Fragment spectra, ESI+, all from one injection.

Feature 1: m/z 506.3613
strong (>30%): 506.359 [C26H53NO6P+ (precursor)]
medium (5-30%): 447.286 [C23H44O6P+ loss of C3H9N] 86.097 [C5H12N+]
weak (<5%): 463.269 311.294 [C20H39O2+] 184.073 [C5H15NO4P+] 181.026 [C5H10O5P+] 163.015 [C5H8O4P+] 125.000 [C2H6O4P+]
Interpretation: Ion formula C26H53NO6P+; adduct and structure open. Class: Glycerophospholipids. Eluted at 167 s. CE 25.

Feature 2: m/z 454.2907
strong (>30%): 313.273 [C19H37O3+] 85.029 [C4H5O2+]
medium (5-30%): 395.315 282.279 [C18H36NO+]
weak (<5%): 144.102 [C7H14NO2+]
Interpretation: Ion formula C21H45NO7P+; adduct and structure open. Eluted at 169 s. CE 25.

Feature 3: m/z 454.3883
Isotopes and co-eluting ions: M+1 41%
strong (>30%): 454.388 [C27H52NO4+ (precursor)] 313.273 85.029 [C4H5O2+]
weak (<5%): 395.315 [C24H43O4+ loss of C3H9N] 144.102 [C7H14NO2+]
Interpretation: Level 3: CAR 20:1 | C27H51NO4 | [M+H]+. Eluted at 170 s. CE 25.

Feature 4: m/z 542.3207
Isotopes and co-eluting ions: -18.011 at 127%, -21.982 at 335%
strong (>30%): 542.325 [C26H50NNaO7P+ (precursor)] 483.247 [C23H41NaO7P+ loss of C3H9N] 337.273 [C19H38NaO3+] 146.981 [C2H5NaO4P+]
medium (5-30%): 359.254 184.073 104.107 [C5H14NO+] 86.097 [C5H12N+]
Interpretation: Likely formula C26H50NO7P ([M+Na]+, ion C26H50NNaO7P+). Class: Glycerophospholipids. Eluted at 171 s. CE 25.

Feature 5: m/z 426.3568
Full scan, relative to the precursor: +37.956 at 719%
strong (>30%): 426.359 [C25H48NO4+ (precursor)] 85.029 [C4H5O2+]
weak (<5%): 367.285 [C22H39O4+ loss of C3H9N] 355.263 301.252 301.210 265.254 [C18H33O+] 144.102 [C7H14NO2+] 121.102 [C9H13+]
Interpretation: Ion formula C25H48NO4+; adduct and structure open. Class: Fatty Acyls. Eluted at 171 s. CE 25.

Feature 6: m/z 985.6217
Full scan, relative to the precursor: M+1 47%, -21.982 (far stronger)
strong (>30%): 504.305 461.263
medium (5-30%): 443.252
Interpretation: Ion formula C46H96N2NaO14P2+; adduct and structure open. Class: Glycerophospholipids. Eluted at 173 s. CE 25.

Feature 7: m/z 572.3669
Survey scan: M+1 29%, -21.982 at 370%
strong (>30%): 572.368 [C28H56NNaO7P+ (precursor)] 513.294 [C25H47NaO7P+ loss of C3H9N] 104.107 [C5H14NO+]
medium (5-30%): 367.320 146.981 [C2H5NaO4P+] 86.097 [C5H12N+]
Interpretation: Likely formula C28H56NO7P ([M+Na]+, ion C28H56NNaO7P+). Class: Glycerophospholipids. Eluted at 173 s. CE 25.

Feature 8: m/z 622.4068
strong (>30%): 184.073 [C5H15NO4P+]
medium (5-30%): 622.407 [C31H61NO9P+ (precursor)]
Interpretation: Likely formula C31H61NO9P ([M]+, ion C31H61NO9P+). Class: Glycerophospholipids. Eluted at 174 s. CE 25.

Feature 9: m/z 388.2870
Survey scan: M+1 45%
strong (>30%): 150.058 [C5H12NO2S+] 104.053 [C4H10NS+]
medium (5-30%): 340.284 133.031 [C5H9O2S+]
Interpretation: Putatively Met-C16:0 (C21H41NO3S, [M+H]+): CCCCCCCCCCCCCCCC(=O)NC(CCSC)C(=O)O Branching and double-bond position are not determined by this spectrum. Eluted at 175 s. CE 25.

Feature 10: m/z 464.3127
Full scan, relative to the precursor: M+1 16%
strong (>30%): 464.315 [C23H47NO6P+ (precursor)] 421.272 [C21H42O6P+ loss of C2H5N] 310.310 [C20H40NO+] 155.010 [C3H8O5P+]
medium (5-30%): 446.302 [C23H45NO5P+ loss of H2O] 341.302 301.249 292.297 267.266 95.086 [C7H11+]
Interpretation: Ion formula C23H47NO6P+; adduct and structure open. Class: Glycerophospholipids. Eluted at 176 s. CE 25.

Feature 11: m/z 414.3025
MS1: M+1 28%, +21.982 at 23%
strong (>30%): 150.058 [C5H12NO2S+] 104.053 [C4H10NS+]
medium (5-30%): 366.300 [C22H40NO3+ loss of CH4S] 133.032 [C5H9O2S+]
Interpretation: [M+H]+ of FA 18:1 amide of methionine, C23H43NO3S; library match, given at the level the spectrum supports. Eluted at 184 s. CE 25.

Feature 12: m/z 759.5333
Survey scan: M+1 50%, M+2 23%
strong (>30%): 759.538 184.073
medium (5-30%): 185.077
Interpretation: No confident match or formula. Eluted at 184 s. CE 25.

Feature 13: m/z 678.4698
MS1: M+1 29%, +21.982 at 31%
strong (>30%): 184.073 [C5H15NO4P+]
medium (5-30%): 678.465 [C35H69NO9P+ (precursor)]
Interpretation: Ion formula C35H69NO9P+; adduct and structure open. Eluted at 184 s. CE 25.

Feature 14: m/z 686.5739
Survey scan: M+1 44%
strong (>30%): 651.537 [C43H71O4+ loss of H2O + NH3] 413.306 [C27H41O3+]
medium (5-30%): 551.503 [C35H67O4+] 445.186 357.279 [C24H37O2+] 313.273 [C19H37O3+] 279.122 [C15H19O5+] 184.073 157.066 101.041
Interpretation: Fragments are those of a diacylglycerol. Mass fits DG 16:0_24:6, C43H72O5, as [M+NH4]+. Eluted at 187 s. CE 25.

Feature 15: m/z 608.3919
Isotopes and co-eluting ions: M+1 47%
strong (>30%): 184.073 [C5H15NO4P+]
medium (5-30%): 608.398 [C30H59NO9P+ (precursor)] 341.304 [C21H41O3+] 104.107 [C5H14NO+]
weak (<5%): 86.097 [C5H12N+]
Interpretation: Ion formula C30H59NO9P+; adduct and structure open. Class: Glycerophospholipids. Eluted at 191 s. CE 25.

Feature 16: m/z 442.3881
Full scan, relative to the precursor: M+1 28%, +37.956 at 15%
strong (>30%): 442.389 [C26H52NO4+ (precursor)] 340.223 85.029 [C4H5O2+]
medium (5-30%): 396.249 383.315 [C23H43O4+ loss of C3H9N] 363.238 339.220 322.212
weak (<5%): 321.209 114.055 [C5H8NO2+]
Interpretation: Level 3: CAR 19:0 | C26H51NO4 | [M+H]+. Eluted at 193 s. CE 25.

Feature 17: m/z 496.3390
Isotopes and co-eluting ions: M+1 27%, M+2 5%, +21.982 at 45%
strong (>30%): 496.338 [C24H51NO7P+ (precursor)] 184.073 [C5H15NO4P+] 104.107 [C5H14NO+]
medium (5-30%): 478.328 [C24H49NO6P+ loss of H2O] 355.320 [C22H43O3+] 86.097 [C5H12N+]
Interpretation: Ion formula C24H51NO7P+; adduct and structure open. Class: Glycerophospholipids. Eluted at 196 s. CE 25.

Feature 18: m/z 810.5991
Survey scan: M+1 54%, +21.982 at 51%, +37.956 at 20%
strong (>30%): 184.073 [C5H15NO4P+]
medium (5-30%): 810.592 627.455 86.097 [C5H12N+]
weak (<5%): 751.443 669.469
Interpretation: Likely formula C46H84NO8P ([M+H]+, ion C46H85NO8P+). Class: Glycerophospholipids. Eluted at 198 s. CE 25.

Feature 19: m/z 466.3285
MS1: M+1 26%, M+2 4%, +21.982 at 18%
strong (>30%): 466.328 [C23H49NO6P+ (precursor)] 448.318 [C23H47NO5P+ loss of H2O] 312.325 294.315 [C20H40N+]
medium (5-30%): 392.291 155.010 [C3H8O5P+]
Interpretation: Ion formula C23H49NO6P+; adduct and structure open. Class: Glycerophospholipids. Eluted at 199 s. CE 25.

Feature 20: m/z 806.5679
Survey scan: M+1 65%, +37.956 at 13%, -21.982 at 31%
strong (>30%): 184.073 [C5H15NO4P+]
medium (5-30%): 806.568 [C46H81NO8P+ (precursor)]
weak (<5%): 86.097 [C5H12N+]
Interpretation: Likely formula C46H80NO8P ([M+H]+, ion C46H81NO8P+). Class: Glycerophospholipids. Eluted at 201 s. CE 25.

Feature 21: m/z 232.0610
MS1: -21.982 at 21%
strong (>30%): 232.061 [C7H15NNaO4S+ (precursor)]
medium (5-30%): 144.993 [C3H6NaO3S+ loss of C4H9NO]
weak (<5%): 208.954 190.126 186.113 173.082 159.092 159.006 112.111 [C7H14N+]
Interpretation: 3[N-Morpholino]propane sulfonic acid, O=S(=O)(O)CCCN1CCOCC1 or a close isomer (C7H15NO4S, [M+Na]+). Eluted at 204 s. CE 25.
Candidates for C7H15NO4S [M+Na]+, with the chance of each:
- 3[N-Morpholino]propane sulfonic acid, O=S(=O)(O)CCCN1CCOCC1 0.48
- not listed 0.52

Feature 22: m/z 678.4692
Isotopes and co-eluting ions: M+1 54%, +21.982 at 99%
strong (>30%): 184.073 [C5H15NO4P+]
medium (5-30%): 678.470 [C35H69NO9P+ (precursor)]
Interpretation: Ion formula C35H69NO9P+; adduct and structure open. Class: Glycerophospholipids. Eluted at 208 s. CE 25.

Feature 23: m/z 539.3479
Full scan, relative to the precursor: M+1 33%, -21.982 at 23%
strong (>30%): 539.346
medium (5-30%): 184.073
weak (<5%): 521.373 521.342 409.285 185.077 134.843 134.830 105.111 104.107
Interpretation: Unassigned. Eluted at 209 s. CE 25.

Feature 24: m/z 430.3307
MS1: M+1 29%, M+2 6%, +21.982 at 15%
strong (>30%): 166.086 [C9H12NO2+] 120.081 [C8H10N+]
weak (<5%): 226.146
Interpretation: Likely formula C27H43NO3 ([M+H]+, ion C27H44NO3+). Eluted at 214 s. CE 25.

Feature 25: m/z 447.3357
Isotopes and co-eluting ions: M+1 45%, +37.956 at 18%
strong (>30%): 447.337 [C30H43N2O+ (precursor)] 185.107 [C12H13N2+]
medium (5-30%): 183.091 [C12H11N2+] 95.086 [C7H11+] 81.070 [C6H9+]
weak (<5%): 295.181 [C19H23N2O+] 281.165 [C18H21N2O+] 184.099 109.101 [C8H13+] 97.102 [C7H13+]
Interpretation: Likely formula C30H42N2O ([M+H]+, ion C30H43N2O+). Eluted at 215 s. CE 25.

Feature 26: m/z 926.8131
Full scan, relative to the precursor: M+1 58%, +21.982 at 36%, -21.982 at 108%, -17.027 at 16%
strong (>30%): 867.480 629.548 627.530 605.547 599.501 577.521 [C37H69O4+] 184.073 [C9H12O4+•] 95.086 [C7H11+] 86.097 [C5H12N+] 81.070 [C6H9+]
Interpretation: The ion is best explained as C59H108NO6+. Eluted at 215 s. CE 25.

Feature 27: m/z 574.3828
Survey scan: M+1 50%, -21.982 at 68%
strong (>30%): 574.383 [C28H58NNaO7P+ (precursor)] 515.310 [C25H49NaO7P+ loss of C3H9N] 146.981 [C2H5NaO4P+] 104.107 [C5H14NO+]
medium (5-30%): 369.336 [C23H45O3+] 102.128 [C6H16N+] 86.097 [C5H12N+]
Interpretation: Likely formula C28H58NO7P ([M+Na]+, ion C28H58NNaO7P+). Class: Glycerophospholipids. Eluted at 219 s. CE 25.

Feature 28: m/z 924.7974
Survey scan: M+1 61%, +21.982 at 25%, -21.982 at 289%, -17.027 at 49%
strong (>30%): 741.499 651.532 627.535 [C41H71O4+] 625.515 603.532 577.514 184.073 [C9H12O4+•] 109.101 [C8H13+] 95.086 [C7H11+] 81.070 [C6H9+]
Interpretation: Level 4: C59H106NO6+. Eluted at 221 s. CE 25.

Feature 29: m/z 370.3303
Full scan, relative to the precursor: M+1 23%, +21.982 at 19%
strong (>30%): 132.102 [C6H14NO2+] 86.097 [C5H12N+]
medium (5-30%): 311.294 [C20H39O2+ loss of C2H5NO] 102.128 [C6H16N+] 81.070 [C6H9+]
weak (<5%): 147.117 [C11H15+] 133.086 83.086 [C6H11+]
Interpretation: Likely formula C22H43NO3 ([M+H]+, ion C22H44NO3+). Class: Carboxylic acids and derivatives. Eluted at 226 s. CE 25.
Candidates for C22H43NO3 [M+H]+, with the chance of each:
- Leu-C16:0, CCCCCCCCCCCCCCCC(=O)NC(CC(C)C)C(=O)O 0.30
- N-Palmitoyl isoleucine, CCCCCCCCCCCCCCCC(=O)NC(C(=O)O)C(C)CC 0.09
- not listed 0.61

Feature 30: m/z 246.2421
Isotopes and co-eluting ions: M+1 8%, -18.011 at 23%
strong (>30%): 246.242 [C14H32NO2+ (precursor)]
weak (<5%): 243.980 228.232 [C14H30NO+ loss of H2O] 106.087 100.076 88.076
Interpretation: Ion formula C14H32NO2+; adduct and structure open. Eluted at 226 s. CE 25.

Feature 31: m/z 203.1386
strong (>30%): 203.138 [C9H19N2O3+ (precursor)]
medium (5-30%): 144.065 [C6H10NO3+ loss of C3H9N] 116.071 [C5H10NO2+ loss of C4H9NO] 98.060 [C5H8NO+]
weak (<5%): 157.100 119.085 100.039 [C4H6NO2+] 93.070 [C7H9+] 88.087
Interpretation: Ion formula C9H19N2O3+; adduct and structure open. Eluted at 227 s. CE 25.

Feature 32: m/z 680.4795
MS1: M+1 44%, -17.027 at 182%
strong (>30%): 663.448 607.392 [C38H56O4P+ loss of C4H11N] 551.330 [C34H48O4P+] 495.264 184.073 [C5H15NO4P+] 164.920
medium (5-30%): 439.208 414.414 301.220 125.097 [C8H13O+]
Interpretation: Ion formula C42H67NO4P+; adduct and structure open. Another ion of the same compound would help confirm this. Eluted at 230 s. CE 25.

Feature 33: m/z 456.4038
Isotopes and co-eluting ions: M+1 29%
strong (>30%): 456.402 [C27H54NO4+ (precursor)] 85.029 [C4H5O2+]
medium (5-30%): 397.331 [C24H45O4+ loss of C3H9N]
weak (<5%): 144.102 [C7H14NO2+]
Interpretation: Level 3: CAR 20:0 | C27H53NO4 | [M+H]+. Eluted at 231 s. CE 25.

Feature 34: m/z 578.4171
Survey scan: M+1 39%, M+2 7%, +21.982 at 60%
strong (>30%): 578.420 [C30H61NO7P+ (precursor)] 184.073 [C5H15NO4P+] 104.107 [C5H14NO+]
medium (5-30%): 560.407 [C30H59NO6P+ loss of H2O] 86.097 [C5H12N+]
Interpretation: Level 3: LPC 22:1 | C30H60NO7P | [M+H]+. Eluted at 244 s. CE 25.

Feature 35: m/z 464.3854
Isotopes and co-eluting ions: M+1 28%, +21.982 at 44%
strong (>30%): 464.386 [C25H55NO4P+ (precursor)]
medium (5-30%): 184.073 [C5H15NO4P+] 125.000 [C2H6O4P+] 86.097 [C5H12N+]
weak (<5%): 301.232 227.070 171.137 170.044 116.101 116.092
Interpretation: Ion formula C25H55NO4P+; adduct and structure open. Eluted at 244 s. CE 25.

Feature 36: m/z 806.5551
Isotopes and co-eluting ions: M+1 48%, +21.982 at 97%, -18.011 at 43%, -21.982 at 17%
strong (>30%): 184.073 [C5H15NO4P+]
weak (<5%): 806.566 86.097 [C5H12N+]
Interpretation: Ion formula C42H81NO11P+; adduct and structure open. Class: Glycerophospholipids. Eluted at 245 s. CE 25.

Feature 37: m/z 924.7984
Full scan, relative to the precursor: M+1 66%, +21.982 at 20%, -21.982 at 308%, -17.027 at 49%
strong (>30%): 651.530 627.531 625.520 [C41H69O4+] 603.529 601.517 579.526 577.513 184.073 [C9H12O4+•] 95.086 [C7H11+] 81.070 [C6H9+]
Interpretation: Formula only (level 4): ion C59H106NO6+; adduct uncertain. Eluted at 245 s. CE 25.

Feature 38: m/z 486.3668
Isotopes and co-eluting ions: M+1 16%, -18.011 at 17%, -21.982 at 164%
strong (>30%): 486.367 [C25H54NNaO4P+ (precursor)] 427.294 [C22H45NaO4P+ loss of C3H9N]
medium (5-30%): 146.982 [C2H5NaO4P+] 86.097 [C5H12N+]
Interpretation: Ion formula C25H54NNaO4P+; adduct and structure open. Another ion of the same compound would help confirm this. Eluted at 246 s. CE 25.

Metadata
MS platform: Thermo Q Exactive Plus Orbitrap
Study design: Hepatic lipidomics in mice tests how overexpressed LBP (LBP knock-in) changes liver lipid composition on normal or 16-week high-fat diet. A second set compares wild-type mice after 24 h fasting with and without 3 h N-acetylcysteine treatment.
Method: positive mode, reversed phase C18
Run type: pooled QC
Sample: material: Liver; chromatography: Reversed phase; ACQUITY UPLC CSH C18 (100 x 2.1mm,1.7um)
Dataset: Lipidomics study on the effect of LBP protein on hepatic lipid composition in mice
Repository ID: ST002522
